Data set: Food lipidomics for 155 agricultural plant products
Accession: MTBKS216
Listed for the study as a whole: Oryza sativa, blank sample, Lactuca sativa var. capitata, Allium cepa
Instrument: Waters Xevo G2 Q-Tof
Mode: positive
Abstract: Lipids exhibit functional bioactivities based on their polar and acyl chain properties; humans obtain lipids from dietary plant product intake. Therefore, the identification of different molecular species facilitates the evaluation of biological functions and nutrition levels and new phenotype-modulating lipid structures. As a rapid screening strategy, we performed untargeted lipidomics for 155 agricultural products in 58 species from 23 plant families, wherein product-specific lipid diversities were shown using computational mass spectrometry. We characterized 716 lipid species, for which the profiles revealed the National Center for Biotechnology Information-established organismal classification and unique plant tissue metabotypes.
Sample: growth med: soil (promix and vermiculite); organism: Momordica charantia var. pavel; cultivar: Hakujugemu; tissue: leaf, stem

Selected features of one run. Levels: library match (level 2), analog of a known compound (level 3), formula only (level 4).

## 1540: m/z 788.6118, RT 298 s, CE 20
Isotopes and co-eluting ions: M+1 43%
top [> 70 %]: [184.073 [C5H15NO4P+]]
mid [10–30 %]: [788.601]
low [≤ 10 %]: [678.628]
-> PC 36:1, C44H86NO8P, [M+H]+; phosphatidylcholine by its class-specific fragments.

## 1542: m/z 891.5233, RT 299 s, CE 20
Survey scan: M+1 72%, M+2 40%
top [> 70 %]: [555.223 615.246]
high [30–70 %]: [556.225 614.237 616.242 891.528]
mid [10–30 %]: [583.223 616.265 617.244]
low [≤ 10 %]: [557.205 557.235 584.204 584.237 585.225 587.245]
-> Unknown.

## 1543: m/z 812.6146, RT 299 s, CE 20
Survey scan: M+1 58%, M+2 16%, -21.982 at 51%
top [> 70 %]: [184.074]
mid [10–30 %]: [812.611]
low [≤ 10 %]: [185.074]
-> [M+H]+ of PC 38:3, C46H86NO8P (rule-based lipid annotation).

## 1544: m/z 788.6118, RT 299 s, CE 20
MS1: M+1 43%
top [> 70 %]: [184.073 [C5H15NO4P+]]
mid [10–30 %]: [788.612 [C44H87NO8P+ precursor]]
low [≤ 10 %]: [185.077 678.629]
-> Fragments are those of a phosphatidylcholine. Mass fits PC 36:1, C44H86NO8P, as [M+H]+. Sum composition; the individual chains are not resolved.

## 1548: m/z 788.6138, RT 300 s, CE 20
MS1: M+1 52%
top [> 70 %]: [184.074]
mid [10–30 %]: [678.640 [C43H84NO4+ (loss of CH3O4P)] 788.608 [C44H87NO8P+ precursor]]
low [≤ 10 %]: [185.084 678.615]
-> Lipid: PC 36:1 (C44H86NO8P, [M+H]+).

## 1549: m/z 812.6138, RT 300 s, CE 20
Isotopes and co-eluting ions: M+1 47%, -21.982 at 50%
top [> 70 %]: [184.073 [C5H15NO4P+]]
mid [10–30 %]: [812.616 [C46H87NO8P+ precursor]]
low [≤ 10 %]: [184.043 185.081 [C9H13O4+]]
-> Lipid: PC 38:3 (C46H86NO8P, [M+H]+).

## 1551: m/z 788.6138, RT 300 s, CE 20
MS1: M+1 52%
top [> 70 %]: [184.074 [C5H15NO4P+]]
mid [10–30 %]: [788.606]
low [≤ 10 %]: [185.079 678.633]
-> Lipid: PC 36:1 (C44H86NO8P, [M+H]+).

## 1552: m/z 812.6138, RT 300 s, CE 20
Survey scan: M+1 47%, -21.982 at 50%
top [> 70 %]: [184.073 [C5H15NO4P+]]
low [≤ 10 %]: [185.074]
-> phosphatidylcholine; PC 38:3; C46H86NO8P; [M+H]+.

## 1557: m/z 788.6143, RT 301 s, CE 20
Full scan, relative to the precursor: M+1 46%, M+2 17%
top [> 70 %]: [184.073 [C5H15NO4P+]]
mid [10–30 %]: [788.609 [C44H87NO8P+ precursor]]
low [≤ 10 %]: [185.077 678.632]
-> Level 3: PC 36:1 | C44H86NO8P | [M+H]+.

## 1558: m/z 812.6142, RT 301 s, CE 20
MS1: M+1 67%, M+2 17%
top [> 70 %]: [184.073 [C5H15NO4P+]]
mid [10–30 %]: [812.616 [C46H87NO8P+ precursor]]
low [≤ 10 %]: [183.088]
-> Level 3: PC 38:3 | C46H86NO8P | [M+H]+.

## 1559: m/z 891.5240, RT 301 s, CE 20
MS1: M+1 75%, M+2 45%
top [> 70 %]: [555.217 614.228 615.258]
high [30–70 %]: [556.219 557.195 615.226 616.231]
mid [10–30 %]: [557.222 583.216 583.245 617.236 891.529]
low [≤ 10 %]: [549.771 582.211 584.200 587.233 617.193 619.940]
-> Not annotated.

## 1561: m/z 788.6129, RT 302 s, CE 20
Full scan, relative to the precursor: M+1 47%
top [> 70 %]: [184.073 [C5H15NO4P+]]
mid [10–30 %]: [788.618 [C44H87NO8P+ precursor]]
low [≤ 10 %]: [185.082 [C9H13O4+]]
-> Lipid: PC 36:1 (C44H86NO8P, [M+H]+).

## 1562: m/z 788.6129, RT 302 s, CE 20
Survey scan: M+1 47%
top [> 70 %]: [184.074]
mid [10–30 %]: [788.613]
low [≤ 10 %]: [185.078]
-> [M+H]+ of PC 36:1, C44H86NO8P (rule-based lipid annotation).

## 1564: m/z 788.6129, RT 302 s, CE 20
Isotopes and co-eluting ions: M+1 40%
top [> 70 %]: [184.074 [C5H15NO4P+]]
mid [10–30 %]: [788.615 [C44H87NO8P+ precursor]]
-> Fragments are those of a phosphatidylcholine. Mass fits PC 36:1, C44H86NO8P, as [M+H]+. Only the total of carbons and double bonds is known.

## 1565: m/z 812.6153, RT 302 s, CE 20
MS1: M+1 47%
top [> 70 %]: [184.073 [C5H15NO4P+]]
mid [10–30 %]: [812.614 [C46H87NO8P+ precursor]]
low [≤ 10 %]: [185.073 393.358]
-> Level 3: PC 38:3 | C46H86NO8P | [M+H]+. Sum composition; the individual chains are not resolved.

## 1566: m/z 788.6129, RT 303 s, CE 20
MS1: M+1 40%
top [> 70 %]: [184.073 [C5H15NO4P+]]
mid [10–30 %]: [788.623 [C44H87NO8P+ precursor]]
low [≤ 10 %]: [185.073]
-> [M+H]+ of PC 36:1, C44H86NO8P (rule-based lipid annotation).

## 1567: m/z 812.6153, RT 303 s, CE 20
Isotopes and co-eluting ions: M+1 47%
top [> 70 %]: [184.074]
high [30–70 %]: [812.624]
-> Level 3: PC 38:3 | C46H86NO8P | [M+H]+.

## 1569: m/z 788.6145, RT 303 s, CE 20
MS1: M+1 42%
top [> 70 %]: [184.073 [C5H15NO4P+]]
mid [10–30 %]: [788.622 [C44H87NO8P+ precursor]]
low [≤ 10 %]: [185.076]
-> Lipid: PC 36:1 (C44H86NO8P, [M+H]+).

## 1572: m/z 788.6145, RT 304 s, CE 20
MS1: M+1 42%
top [> 70 %]: [184.073 [C5H15NO4P+]]
mid [10–30 %]: [788.619 [C44H87NO8P+ precursor]]
low [≤ 10 %]: [185.080 [C9H13O4+]]
-> Fragments are those of a phosphatidylcholine. Mass fits PC 36:1, C44H86NO8P, as [M+H]+.

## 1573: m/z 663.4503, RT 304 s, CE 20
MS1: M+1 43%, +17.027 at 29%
top [> 70 %]: [495.264 [C30H40O4P+ (loss of C12H24)]]
high [30–70 %]: [439.200 [C26H32O4P+] 551.328 [C34H48O4P+ (loss of C8H16)]]
mid [10–30 %]: [327.074 383.127 383.141 [C22H24O4P+] 496.268 607.373 607.396 [C38H56O4P+ (loss of C4H8)] 608.387 663.448 [C42H64O4P+ precursor]]
low [≤ 10 %]: [384.152 440.207 497.264 552.324 552.347]
-> [M+H]+ of Tris(2,4-di-tert-butylphenyl)phosphate (C42H63O4P); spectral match. CC(C)(C)c1ccc(OP(=O)(Oc2ccc(C(C)(C)C)cc2C(C)(C)C)Oc2ccc(C(C)(C)C)cc2C(C)(C)C)c(C(C)(C)C)c1

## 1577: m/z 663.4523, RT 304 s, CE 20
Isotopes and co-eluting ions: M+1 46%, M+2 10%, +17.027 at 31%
top [> 70 %]: [495.264 [C30H40O4P+ (loss of C12H24)]]
high [30–70 %]: [383.135 439.203 [C26H32O4P+] 496.271 551.330 [C34H48O4P+ (loss of C8H16)] 607.389 [C38H56O4P+ (loss of C4H8)]]
mid [10–30 %]: [327.074 440.200 552.332 608.392 663.447 [C42H64O4P+ precursor]]
low [≤ 10 %]: [384.146 497.275]
-> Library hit: Tris(2,4-di-tert-butylphenyl)phosphate; C42H63O4P; [M+H]+; O(c1ccc(C(C)(C)C)cc1C(C)(C)C)P(=O)(Oc1ccc(C(C)(C)C)cc1C(C)(C)C)Oc1ccc(C(C)(C)C)cc1C(C)(C)C. Belongs to Organic acids and derivatives / Organic phosphoric acids and derivatives.

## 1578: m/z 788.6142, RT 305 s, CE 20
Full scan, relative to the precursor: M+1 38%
top [> 70 %]: [184.073 [C5H15NO4P+]]
high [30–70 %]: [788.605]
-> PC 36:1, C44H86NO8P, [M+H]+; phosphatidylcholine by its class-specific fragments.

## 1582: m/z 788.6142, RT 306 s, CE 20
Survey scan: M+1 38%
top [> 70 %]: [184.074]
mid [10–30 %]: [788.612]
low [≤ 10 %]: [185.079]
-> Ion C44H87NO8P+, likely [M+H]+ of C44H86NO8P; structure open.

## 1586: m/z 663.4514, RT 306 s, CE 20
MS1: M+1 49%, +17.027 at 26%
top [> 70 %]: [495.265 [C30H40O4P+ (loss of C12H24)]]
high [30–70 %]: [439.203 [C26H32O4P+] 496.269 551.324 552.330 607.392 [C38H56O4P+ (loss of C4H8)]]
mid [10–30 %]: [327.081 383.138 [C22H24O4P+] 608.392 663.447 [C42H64O4P+ precursor]]
low [≤ 10 %]: [384.150 440.208 609.396]
-> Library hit: Tris(2,4-di-tert-butylphenyl)phosphate; C42H63O4P; [M+H]+; CC(C)(C)c1ccc(OP(=O)(Oc2ccc(C(C)(C)C)cc2C(C)(C)C)Oc2ccc(C(C)(C)C)cc2C(C)(C)C)c(C(C)(C)C)c1. Belongs to Organic phosphoric acids and derivatives.

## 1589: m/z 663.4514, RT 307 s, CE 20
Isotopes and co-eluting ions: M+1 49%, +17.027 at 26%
top [> 70 %]: [495.265 [C30H40O4P+ (loss of C12H24)]]
high [30–70 %]: [439.202 [C26H32O4P+] 496.266 551.310 607.393 [C38H56O4P+ (loss of C4H8)]]
mid [10–30 %]: [327.080 383.139 [C22H24O4P+] 440.211 551.339 552.332 608.401]
low [≤ 10 %]: [384.135 497.275 609.397]
-> Putatively Tris(2,4-di-tert-butylphenyl)phosphate (C42H63O4P, [M+H]+): CC(C)(C)c1ccc(OP(=O)(Oc2ccc(C(C)(C)C)cc2C(C)(C)C)Oc2ccc(C(C)(C)C)cc2C(C)(C)C)c(C(C)(C)C)c1. Class: Organic acids and derivatives / Organic phosphoric acids and derivatives.

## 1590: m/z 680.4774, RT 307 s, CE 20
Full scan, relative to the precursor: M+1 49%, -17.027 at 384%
top [> 70 %]: [495.269 [C30H40O4P+ (loss of C12H27N)] 607.388 [C38H56O4P+ (loss of C4H11N)] 663.453 [C42H64O4P+ (loss of NH3)]]
high [30–70 %]: [496.267 551.330 [C34H48O4P+ (loss of C8H19N)]]
mid [10–30 %]: [383.133 383.151 439.193 440.198 496.245 552.318 [C33H47NO4P+ (loss of C9H20)] 607.362 608.353 608.402 663.487 664.431 664.468 665.454]
-> Ion formula C42H67NO4P+; adduct and structure open. This ion alone may not settle the call.

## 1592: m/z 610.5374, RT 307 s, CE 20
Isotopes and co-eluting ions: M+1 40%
top [> 70 %]: [313.274 [C19H37O3+]]
high [30–70 %]: [337.273 [C21H37O3+] 575.502 [C37H67O4+ (loss of H2O + NH3)]]
mid [10–30 %]: [109.102 [C8H13+] 314.271 [C18H36NO3+] 337.288 338.285 576.487 576.514]
low [≤ 10 %]: [109.095 123.119 133.102 [C10H13+] 163.148 [C12H19+] 263.235 [C18H31O+] 314.287 [C22H36N+] 338.266 [C20H36NO3+] 339.281 577.516]
-> Ion formula C37H72NO5+; adduct and structure open. Class: Glycerolipids.

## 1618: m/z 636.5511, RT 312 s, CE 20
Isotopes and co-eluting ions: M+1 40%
top [> 70 %]: [337.271 [C21H37O3+] 339.285]
high [30–70 %]: [263.231 601.522 [C39H69O4+ (loss of H2O + NH3)] 602.522]
mid [10–30 %]: [121.107 149.135 177.163 [C13H21+] 279.256 338.266 [C20H36NO3+] 340.295 527.475]
low [≤ 10 %]: [135.119 165.163 [C12H21+] 197.889 331.255 338.277 341.282 [C24H37O+]]
-> Ion C39H74NO5+, likely [M+NH4]+ of C39H70O5; structure open. Class: Glycerolipids.

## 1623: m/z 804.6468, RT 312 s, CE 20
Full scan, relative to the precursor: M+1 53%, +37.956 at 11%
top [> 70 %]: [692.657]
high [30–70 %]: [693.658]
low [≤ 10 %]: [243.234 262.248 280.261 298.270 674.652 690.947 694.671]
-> Unassigned.
